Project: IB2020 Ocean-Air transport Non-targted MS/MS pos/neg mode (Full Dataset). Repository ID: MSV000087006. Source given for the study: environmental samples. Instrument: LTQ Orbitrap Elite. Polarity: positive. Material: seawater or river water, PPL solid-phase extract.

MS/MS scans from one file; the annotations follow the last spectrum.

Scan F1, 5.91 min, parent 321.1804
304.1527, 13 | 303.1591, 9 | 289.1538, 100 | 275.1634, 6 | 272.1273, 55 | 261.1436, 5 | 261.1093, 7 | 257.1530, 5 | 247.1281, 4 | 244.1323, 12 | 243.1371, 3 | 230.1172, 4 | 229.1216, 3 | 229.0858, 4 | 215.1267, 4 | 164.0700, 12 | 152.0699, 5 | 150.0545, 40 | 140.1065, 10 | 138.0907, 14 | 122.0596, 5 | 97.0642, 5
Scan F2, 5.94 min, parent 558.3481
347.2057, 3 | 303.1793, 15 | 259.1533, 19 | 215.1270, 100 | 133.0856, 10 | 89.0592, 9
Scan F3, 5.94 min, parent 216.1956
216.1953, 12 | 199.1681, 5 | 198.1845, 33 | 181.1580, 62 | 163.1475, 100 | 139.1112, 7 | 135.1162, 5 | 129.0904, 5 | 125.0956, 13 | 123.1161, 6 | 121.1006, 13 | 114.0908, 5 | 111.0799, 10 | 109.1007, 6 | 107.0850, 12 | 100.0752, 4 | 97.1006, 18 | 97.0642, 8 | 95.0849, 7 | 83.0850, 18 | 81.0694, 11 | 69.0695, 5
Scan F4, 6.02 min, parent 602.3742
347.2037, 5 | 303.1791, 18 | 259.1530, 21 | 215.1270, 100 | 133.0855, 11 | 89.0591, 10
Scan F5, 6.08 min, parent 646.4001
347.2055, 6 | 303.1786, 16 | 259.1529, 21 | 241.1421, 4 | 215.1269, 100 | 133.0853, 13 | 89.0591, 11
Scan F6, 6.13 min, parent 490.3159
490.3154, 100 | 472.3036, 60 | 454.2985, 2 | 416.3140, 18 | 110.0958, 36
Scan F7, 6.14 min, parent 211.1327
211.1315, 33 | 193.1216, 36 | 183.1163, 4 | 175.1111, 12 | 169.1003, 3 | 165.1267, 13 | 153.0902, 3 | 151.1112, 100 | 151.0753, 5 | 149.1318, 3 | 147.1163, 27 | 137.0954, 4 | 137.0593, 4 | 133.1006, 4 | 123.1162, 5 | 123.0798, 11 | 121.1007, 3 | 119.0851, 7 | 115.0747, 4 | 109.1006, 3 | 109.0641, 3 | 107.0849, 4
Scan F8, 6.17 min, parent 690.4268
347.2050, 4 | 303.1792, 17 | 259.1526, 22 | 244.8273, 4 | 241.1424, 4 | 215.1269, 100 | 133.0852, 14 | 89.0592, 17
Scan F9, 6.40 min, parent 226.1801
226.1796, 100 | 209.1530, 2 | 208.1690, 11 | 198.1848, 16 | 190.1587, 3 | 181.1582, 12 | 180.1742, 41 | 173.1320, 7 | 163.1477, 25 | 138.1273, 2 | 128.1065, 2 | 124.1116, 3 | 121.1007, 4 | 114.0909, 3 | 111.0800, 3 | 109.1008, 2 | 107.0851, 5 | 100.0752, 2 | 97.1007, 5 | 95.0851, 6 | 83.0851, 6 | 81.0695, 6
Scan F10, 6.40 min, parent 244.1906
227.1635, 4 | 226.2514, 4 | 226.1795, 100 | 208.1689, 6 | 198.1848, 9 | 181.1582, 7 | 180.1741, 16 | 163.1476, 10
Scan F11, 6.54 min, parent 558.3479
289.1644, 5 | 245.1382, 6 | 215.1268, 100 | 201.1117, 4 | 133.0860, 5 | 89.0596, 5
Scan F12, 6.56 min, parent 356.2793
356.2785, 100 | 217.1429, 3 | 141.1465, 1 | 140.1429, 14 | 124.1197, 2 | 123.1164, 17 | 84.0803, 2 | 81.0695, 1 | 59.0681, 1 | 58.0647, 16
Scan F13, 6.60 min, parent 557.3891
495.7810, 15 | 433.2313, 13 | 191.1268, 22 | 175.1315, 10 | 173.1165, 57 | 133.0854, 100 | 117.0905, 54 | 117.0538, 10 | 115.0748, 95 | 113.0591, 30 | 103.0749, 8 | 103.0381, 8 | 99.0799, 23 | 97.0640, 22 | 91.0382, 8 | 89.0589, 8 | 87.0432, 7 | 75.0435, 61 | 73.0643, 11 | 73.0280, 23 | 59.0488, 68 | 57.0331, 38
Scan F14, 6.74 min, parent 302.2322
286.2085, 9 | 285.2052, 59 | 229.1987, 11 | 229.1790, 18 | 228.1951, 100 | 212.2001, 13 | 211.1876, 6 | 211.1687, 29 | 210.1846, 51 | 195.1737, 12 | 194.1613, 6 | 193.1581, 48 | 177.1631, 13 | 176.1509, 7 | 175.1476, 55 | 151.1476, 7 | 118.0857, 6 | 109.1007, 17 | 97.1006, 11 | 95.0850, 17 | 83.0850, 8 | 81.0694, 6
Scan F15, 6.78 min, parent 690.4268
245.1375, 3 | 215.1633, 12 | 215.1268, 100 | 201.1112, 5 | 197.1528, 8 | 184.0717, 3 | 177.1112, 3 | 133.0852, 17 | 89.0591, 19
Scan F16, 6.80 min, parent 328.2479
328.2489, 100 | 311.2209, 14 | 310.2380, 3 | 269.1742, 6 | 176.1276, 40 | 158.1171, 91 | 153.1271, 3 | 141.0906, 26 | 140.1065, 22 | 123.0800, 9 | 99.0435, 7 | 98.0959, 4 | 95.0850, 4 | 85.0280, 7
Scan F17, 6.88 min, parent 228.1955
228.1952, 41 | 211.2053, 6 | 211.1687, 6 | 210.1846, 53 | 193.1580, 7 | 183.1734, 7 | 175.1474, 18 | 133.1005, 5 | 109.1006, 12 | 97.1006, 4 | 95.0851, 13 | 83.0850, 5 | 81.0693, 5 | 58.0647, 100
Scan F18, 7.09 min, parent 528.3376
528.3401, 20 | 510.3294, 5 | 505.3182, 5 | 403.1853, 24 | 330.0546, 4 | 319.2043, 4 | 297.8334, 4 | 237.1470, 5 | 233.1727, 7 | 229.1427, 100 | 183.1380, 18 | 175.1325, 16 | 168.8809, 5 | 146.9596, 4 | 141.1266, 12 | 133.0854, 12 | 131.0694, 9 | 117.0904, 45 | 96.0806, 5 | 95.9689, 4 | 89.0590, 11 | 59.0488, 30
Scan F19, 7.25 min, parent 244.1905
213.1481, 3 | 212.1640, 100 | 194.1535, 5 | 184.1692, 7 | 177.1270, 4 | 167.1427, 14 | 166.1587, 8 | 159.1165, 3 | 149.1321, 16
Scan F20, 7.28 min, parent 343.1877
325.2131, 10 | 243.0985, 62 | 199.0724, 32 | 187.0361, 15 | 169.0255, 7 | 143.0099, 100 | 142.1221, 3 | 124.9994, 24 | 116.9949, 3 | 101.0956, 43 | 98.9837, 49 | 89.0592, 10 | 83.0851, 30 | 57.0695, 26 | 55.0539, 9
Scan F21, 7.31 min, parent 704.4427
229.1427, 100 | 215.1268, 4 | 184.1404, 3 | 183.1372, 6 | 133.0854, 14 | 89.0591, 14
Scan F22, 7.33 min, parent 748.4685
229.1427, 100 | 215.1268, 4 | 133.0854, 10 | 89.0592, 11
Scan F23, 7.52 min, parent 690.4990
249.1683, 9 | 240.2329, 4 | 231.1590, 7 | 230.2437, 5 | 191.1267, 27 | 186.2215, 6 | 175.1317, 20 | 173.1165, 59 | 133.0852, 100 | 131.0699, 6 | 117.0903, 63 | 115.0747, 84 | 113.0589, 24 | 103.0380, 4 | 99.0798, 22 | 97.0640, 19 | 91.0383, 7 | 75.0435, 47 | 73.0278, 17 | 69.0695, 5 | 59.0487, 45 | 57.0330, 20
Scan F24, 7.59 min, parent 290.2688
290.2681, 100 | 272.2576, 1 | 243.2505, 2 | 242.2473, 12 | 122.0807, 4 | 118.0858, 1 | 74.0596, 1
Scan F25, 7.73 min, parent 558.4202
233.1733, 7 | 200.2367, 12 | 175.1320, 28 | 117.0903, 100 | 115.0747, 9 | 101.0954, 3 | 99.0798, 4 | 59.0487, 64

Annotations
F1 (321.1804): The ion is C17H25N2O4+.
Peak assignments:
m/z 97.0642 C6H9O+
m/z 122.0596 C7H8NO+
m/z 138.0907 C8H12NO+
m/z 140.1065 C8H14NO+
m/z 150.0545 C8H8NO2+
m/z 152.0699 C8H10NO2+
m/z 164.0700 C9H10NO2+
m/z 215.1267 C11H19O4+
m/z 244.1323 C15H18NO2+ (loss of C2H7NO2)
m/z 272.1273 C16H18NO3+ (loss of CH7NO)
m/z 289.1538 C16H21N2O3+ (loss of CH4O)
m/z 304.1527 C17H22NO4+ (loss of NH3)
F2 (558.3481): Likely formula C25H48O12 ([M+NH4]+, ion C25H52NO12+).
Ranked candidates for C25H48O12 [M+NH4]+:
0.13 O=C(O)CCCCCCCC(=O)OCCOCCOCCOCCOCCOCCOCCOCCO (in silico)
0.09 O=C(CCCCCCCC(=O)OCCOCCOCCOCCO)OCCOCCOCCOCCO (in silico)
0.78 other
Peak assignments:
m/z 89.0592 C4H9O2+
m/z 133.0856 C6H13O3+
m/z 215.1270 C11H19O4+
m/z 259.1533 C13H23O5+
m/z 303.1793 C15H27O6+
F3 (216.1956): The ion is C12H26NO2+.
Peak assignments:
m/z 69.0695 C5H9+
m/z 81.0694 C6H9+
m/z 83.0850 C6H11+
m/z 95.0849 C7H11+
m/z 97.0642 C6H9O+
m/z 97.1006 C7H13+
m/z 100.0752 C5H10NO+
m/z 107.0850 C8H11+
m/z 109.1007 C8H13+
m/z 111.0799 C7H11O+
m/z 114.0908 C6H12NO+
m/z 121.1006 C9H13+ (loss of C3H13NO2)
m/z 123.1161 C9H15+ (loss of C3H11NO2)
m/z 129.0904 C7H13O2+ (loss of C5H13N)
m/z 135.1162 C10H15+ (loss of C2H11NO2)
m/z 139.1112 C9H15O+ (loss of C3H11NO)
m/z 163.1475 C12H19+ (loss of 2 H2O + NH3)
m/z 181.1580 C12H21O+ (loss of H2O + NH3)
m/z 198.1845 C12H24NO+ (loss of H2O)
m/z 199.1681 C12H23O2+ (loss of NH3)
m/z 216.1953 C12H26NO2+ precursor
F4 (602.3742): Likely formula C27H52O13 ([M+NH4]+, ion C27H56NO13+).
Ranked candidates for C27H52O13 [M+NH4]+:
0.15 O=C(O)CCCCCCCC(=O)OCCOCCOCCOCCOCCOCCOCCOCCOCCO (in silico)
0.07 O=C(CCCCCCCC(=O)OCCOCCOCCOCCOCCO)OCCOCCOCCOCCO (in silico)
0.78 other
Peak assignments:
m/z 89.0591 C4H9O2+
m/z 133.0855 C6H13O3+
m/z 215.1270 C11H19O4+
m/z 259.1530 C13H23O5+
m/z 303.1791 C15H27O6+
F5 (646.4001): Likely formula C29H56O14 ([M+NH4]+, ion C29H60NO14+).
Ranked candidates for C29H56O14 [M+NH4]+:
0.16 O=C(O)CCCCCCCC(=O)OCCOCCOCCOCCOCCOCCOCCOCCOCCOCCO (in silico)
0.84 other
Peak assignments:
m/z 89.0591 C4H9O2+
m/z 133.0853 C6H13O3+
m/z 215.1269 C11H19O4+
m/z 241.1421 C13H21O4+
m/z 259.1529 C13H23O5+
m/z 303.1786 C15H27O6+
m/z 347.2055 C17H31O7+
F6 (490.3159): The ion is C28H44NO6+.
Ranked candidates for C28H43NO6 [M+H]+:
0.18 Borrelidin, CC1CC(C)CC(C)C(O)C(C#N)=CC=CCC(C2CCCC2C(=O)O)OC(=O)CC(O)C(C)C1
0.82 other
Peak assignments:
m/z 110.0958 C7H12N+
m/z 416.3140 C26H42NO3+ (loss of C2H2O3)
m/z 472.3036 C28H42NO5+ (loss of H2O)
m/z 490.3154 C28H44NO6+ precursor
F7 (211.1327): Likely formula C12H18O3 ([M+H]+, ion C12H19O3+).
Peak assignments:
m/z 115.0747 C6H11O2+ (loss of C6H8O)
m/z 119.0851 C9H11+ (loss of C3H8O3)
m/z 123.0798 C8H11O+ (loss of C4H8O2)
m/z 123.1162 C9H15+ (loss of C3H4O3)
m/z 147.1163 C11H15+ (loss of CH2O2 + H2O)
m/z 151.0753 C9H11O2+ (loss of C3H8O)
m/z 151.1112 C10H15O+ (loss of C2H4O2)
m/z 165.1267 C11H17O+ (loss of CH2O2)
m/z 175.1111 C12H15O+ (loss of 2 H2O)
m/z 193.1216 C12H17O2+ (loss of H2O)
m/z 211.1315 C12H19O3+ precursor
F8 (690.4268): Likely formula C31H60O15 ([M+NH4]+, ion C31H64NO15+).
Ranked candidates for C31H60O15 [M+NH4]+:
0.20 O=C(O)CCCCCCCC(=O)OCCOCCOCCOCCOCCOCCOCCOCCOCCOCCOCCO (in silico)
0.80 other
Peak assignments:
m/z 89.0592 C4H9O2+
m/z 133.0852 C6H13O3+
m/z 215.1269 C11H19O4+
m/z 259.1526 C13H23O5+
m/z 303.1792 C15H27O6+
m/z 347.2050 C17H31O7+
F9 (226.1801): The ion is C13H24NO2+.
Peak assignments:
m/z 81.0695 C6H9+
m/z 83.0851 C6H11+
m/z 95.0851 C7H11+
m/z 97.1007 C7H13+
m/z 100.0752 C5H10NO+
m/z 107.0851 C8H11+
m/z 109.1008 C8H13+
m/z 111.0800 C7H11O+
m/z 114.0909 C6H12NO+
m/z 121.1007 C9H13+
m/z 124.1116 C8H14N+
m/z 128.1065 C7H14NO+ (loss of C6H10O)
m/z 138.1273 C9H16N+ (loss of C4H8O2)
m/z 163.1477 C12H19+ (loss of CH5NO2)
m/z 173.1320 C13H17+ (loss of 2 H2O + NH3)
m/z 180.1742 C12H22N+ (loss of CH2O2)
m/z 181.1582 C12H21O+ (loss of CH3NO)
m/z 190.1587 C13H20N+ (loss of 2 H2O)
m/z 198.1848 C12H24NO+ (loss of CO)
m/z 208.1690 C13H22NO+ (loss of H2O)
m/z 209.1530 C13H21O2+ (loss of NH3)
m/z 226.1796 C13H24NO2+ precursor
F10 (244.1906): Likely formula C13H25NO3 ([M+H]+, ion C13H26NO3+). Likely class: Fatty Acyls.
Ranked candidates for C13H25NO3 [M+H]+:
0.21 13-amino-13-oxotridecanoic acid, NC(=O)CCCCCCCCCCCC(=O)O (in silico)
0.79 other
Peak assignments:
m/z 163.1476 C12H19+ (loss of CH7NO3)
m/z 180.1741 C12H22N+ (loss of CH2O2 + H2O)
m/z 181.1582 C12H21O+ (loss of CH5NO2)
m/z 198.1848 C12H24NO+ (loss of CH2O2)
m/z 208.1689 C13H22NO+ (loss of 2 H2O)
m/z 226.1795 C13H24NO2+ (loss of H2O)
F11 (558.3479): Likely formula C25H48O12 ([M+NH4]+, ion C25H52NO12+).
Ranked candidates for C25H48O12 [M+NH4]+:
0.06 O=C(O)CCCCCCCC(=O)OCCOCCOCCOCCOCCOCCOCCOCCO (in silico)
0.04 CC=C(C)C(=O)OCCOCCOCCOCCOCCOCCOCCOCCOCCOCCO
0.90 other
Peak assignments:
m/z 89.0596 C4H9O2+
m/z 133.0860 C6H13O3+
m/z 215.1268 C11H19O4+
m/z 245.1382 C12H21O5+
m/z 289.1644 C14H25O6+
F12 (356.2793): The ion is C20H38NO4+. Likely class: Fatty Acyls.
Peak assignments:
m/z 58.0647 C3H8N+
m/z 81.0695 C6H9+
m/z 84.0803 C5H10N+
m/z 123.1164 C9H15+
m/z 140.1429 C9H18N+
m/z 217.1429 C11H21O4+
m/z 356.2785 C20H38NO4+ precursor
F13 (557.3891): Likely formula C27H56O11 ([M+H]+, ion C27H57O11+).
Peak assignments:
m/z 57.0331 C3H5O+
m/z 59.0488 C3H7O+
m/z 73.0280 C3H5O2+
m/z 73.0643 C4H9O+
m/z 75.0435 C3H7O2+
m/z 87.0432 C4H7O2+
m/z 89.0589 C4H9O2+
m/z 91.0382 C3H7O3+
m/z 97.0640 C6H9O+
m/z 99.0799 C6H11O+
m/z 103.0381 C4H7O3+
m/z 103.0749 C5H11O2+
m/z 113.0591 C6H9O2+
m/z 115.0748 C6H11O2+
m/z 117.0538 C5H9O3+
m/z 117.0905 C6H13O2+
m/z 133.0854 C6H13O3+
m/z 173.1165 C9H17O3+
m/z 175.1315 C9H19O3+
m/z 191.1268 C9H19O4+
F14 (302.2322): The ion is C16H32NO4+.
Peak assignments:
m/z 81.0694 C6H9+
m/z 83.0850 C6H11+
m/z 95.0850 C7H11+
m/z 97.1006 C7H13+
m/z 109.1007 C8H13+
m/z 151.1476 C11H19+
m/z 175.1476 C13H19+
m/z 177.1631 C13H21+
m/z 193.1581 C13H21O+
m/z 195.1737 C13H23O+
m/z 210.1846 C13H24NO+ (loss of C3H8O3)
m/z 211.1687 C13H23O2+ (loss of C3H9NO2)
m/z 212.2001 C13H26NO+ (loss of C3H6O3)
m/z 228.1951 C13H26NO2+ (loss of C3H6O2)
m/z 229.1790 C13H25O3+ (loss of C3H7NO)
m/z 285.2052 C16H29O4+ (loss of NH3)
F15 (690.4268): Likely formula C31H60O15 ([M+NH4]+, ion C31H64NO15+). Likely class: Fatty Acyls.
Ranked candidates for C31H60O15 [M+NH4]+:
0.16 COC(=O)CCCCCCC(=O)OCCOCCOCCOCCOCCOCCOCCOCCOCCOCCOCCO (in silico)
0.84 other
Peak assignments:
m/z 89.0591 C4H9O2+
m/z 133.0852 C6H13O3+
m/z 197.1528 C12H21O2+
m/z 201.1112 C10H17O4+
m/z 215.1268 C11H19O4+
m/z 215.1633 C12H23O3+
F16 (328.2479): C18H33NO4, [M+H]+: CC(C)CC1NC(=O)CCCCCCCC(C)OC(=O)CC1O or an isomer (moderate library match).
Peak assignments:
m/z 123.0800 C8H11O+
m/z 140.1065 C8H14NO+
m/z 158.1171 C8H16NO2+
m/z 176.1276 C8H18NO3+
m/z 328.2489 C18H34NO4+ precursor
F17 (228.1955): Likely formula C13H25NO2 ([M+H]+, ion C13H26NO2+).
Ranked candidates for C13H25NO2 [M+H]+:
0.27 13-aminotridec-8-enoic acid, NCCCCC=CCCCCCCC(=O)O
0.03 C=CCCCCCCCC(=O)NCCCO (in silico)
0.70 other
Peak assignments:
m/z 58.0647 C3H8N+
m/z 81.0693 C6H9+
m/z 83.0850 C6H11+
m/z 95.0851 C7H11+
m/z 97.1006 C7H13+
m/z 109.1006 C8H13+
m/z 133.1005 C10H13+ (loss of C3H13NO2)
m/z 175.1474 C13H19+ (loss of 2 H2O + NH3)
m/z 183.1734 C12H23O+ (loss of CH3NO)
m/z 193.1580 C13H21O+ (loss of H2O + NH3)
m/z 210.1846 C13H24NO+ (loss of H2O)
m/z 211.1687 C13H23O2+ (loss of NH3)
m/z 228.1952 C13H26NO2+ precursor
F18 (528.3376): Ion formula probably C24H50NO11+.
Peak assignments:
m/z 59.0488 C3H7O+
m/z 89.0590 C4H9O2+
m/z 117.0904 C6H13O2+
m/z 131.0694 C6H11O3+
m/z 133.0854 C6H13O3+
m/z 141.1266 C9H17O+
m/z 175.1325 C9H19O3+
m/z 183.1380 C11H19O2+
m/z 229.1427 C12H21O4+
m/z 237.1470 C14H21O3+
m/z 528.3401 C24H50NO11+ precursor
F19 (244.1905): Likely formula C13H25NO3 ([M+H]+, ion C13H26NO3+). Likely class: Fatty Acyls.
Peak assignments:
m/z 149.1321 C11H17+ (loss of C2H9NO3)
m/z 166.1587 C11H20N+ (loss of C2H6O3)
m/z 167.1427 C11H19O+ (loss of C2H7NO2)
m/z 177.1270 C12H17O+ (loss of CH9NO2)
m/z 184.1692 C11H22NO+ (loss of C2H4O2)
m/z 194.1535 C12H20NO+ (loss of CH6O2)
m/z 212.1640 C12H22NO2+ (loss of CH4O)
F20 (343.1877): Likely formula C14H31O7P ([M+H]+, ion C14H32O7P+). Likely class: Organic phosphoric acids and derivatives.
Ranked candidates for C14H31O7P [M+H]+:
0.30 bis(2-butoxyethyl) 2-hydroxyethyl phosphate, CCCCOCCOP(=O)(OCCO)OCCOCCCC
0.11 CCCCOCCOCCOP(=O)(O)OCCOCCCC (in silico)
0.59 other
Peak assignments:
m/z 55.0539 C4H7+
m/z 57.0695 C4H9+
m/z 83.0851 C6H11+
m/z 89.0592 C4H9O2+
m/z 98.9837 H4O4P+
m/z 101.0956 C6H13O+
m/z 124.9994 C2H6O4P+
m/z 143.0099 C2H8O5P+
m/z 169.0255 C4H10O5P+
m/z 187.0361 C4H12O6P+
m/z 199.0724 C6H16O5P+
m/z 243.0985 C8H20O6P+
F21 (704.4427): Likely formula C32H62O15 ([M+NH4]+, ion C32H66NO15+). Likely class: Fatty Acyls.
Ranked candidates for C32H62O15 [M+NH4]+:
0.16 COC(=O)CCCCCCCC(=O)OCCOCCOCCOCCOCCOCCOCCOCCOCCOCCOCCO (in silico)
0.84 other
Peak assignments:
m/z 89.0591 C4H9O2+
m/z 133.0854 C6H13O3+
m/z 183.1372 C11H19O2+
m/z 215.1268 C11H19O4+
m/z 229.1427 C12H21O4+
F22 (748.4685): Likely formula C34H66O16 ([M+NH4]+, ion C34H70NO16+).
Ranked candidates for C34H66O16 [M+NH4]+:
0.09 COC(=O)CCCCCCCC(=O)OCCOCCOCCOCCOCCOCCOCCOCCOCCOCCOCCOCCO (in silico)
0.03 O=C(O)CCCCCCCCC(=O)OCCOCCOCCOCCOCCOCCOCCOCCOCCOCCOCCOCCO (in silico)
0.88 other
Peak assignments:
m/z 89.0592 C4H9O2+
m/z 133.0854 C6H13O3+
m/z 215.1268 C11H19O4+
m/z 229.1427 C12H21O4+
F23 (690.4990): Likely formula C33H68O13 ([M+NH4]+, ion C33H72NO13+).
Peak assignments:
m/z 57.0330 C3H5O+
m/z 59.0487 C3H7O+
m/z 69.0695 C5H9+
m/z 73.0278 C3H5O2+
m/z 75.0435 C3H7O2+
m/z 91.0383 C3H7O3+
m/z 97.0640 C6H9O+
m/z 99.0798 C6H11O+
m/z 103.0380 C4H7O3+
m/z 113.0589 C6H9O2+
m/z 115.0747 C6H11O2+
m/z 117.0903 C6H13O2+
m/z 131.0699 C6H11O3+
m/z 133.0852 C6H13O3+
m/z 173.1165 C9H17O3+
m/z 175.1317 C9H19O3+
m/z 186.2215 C12H28N+
m/z 191.1267 C9H19O4+
m/z 231.1590 C12H23O4+
m/z 249.1683 C12H25O5+
F24 (290.2688): Likely formula C16H35NO3 ([M+H]+, ion C16H36NO3+). Likely class: Organonitrogen compounds.
Ranked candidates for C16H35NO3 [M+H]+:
0.46 N,N-bis(2-hydroxyethyl)dodecan-1-amine oxide, CCCCCCCCCCCC[N+]([O-])(CCO)CCO
0.54 other
Peak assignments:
m/z 74.0596 C3H8NO+
m/z 118.0858 C5H12NO2+
m/z 122.0807 C4H12NO3+
m/z 242.2473 C15H32NO+ (loss of CH4O2)
m/z 272.2576 C16H34NO2+ (loss of H2O)
m/z 290.2681 C16H36NO3+ precursor
F25 (558.4202): Best structure, with high confidence: PPG (9), CC(O)COC(C)COC(C)COC(C)COC(C)COC(C)COC(C)COC(C)COC(C)CO (C27H56O10, [M+NH4]+). Likely class: Organooxygen compounds.
Ranked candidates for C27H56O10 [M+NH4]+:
0.95 PPG (9), CC(O)COC(C)COC(C)COC(C)COC(C)COC(C)COC(C)COC(C)COC(C)CO
0.05 other
Peak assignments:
m/z 59.0487 C3H7O+
m/z 99.0798 C6H11O+
m/z 115.0747 C6H11O2+
m/z 117.0903 C6H13O2+
m/z 175.1320 C9H19O3+
m/z 200.2367 C13H30N+
m/z 233.1733 C12H25O4+
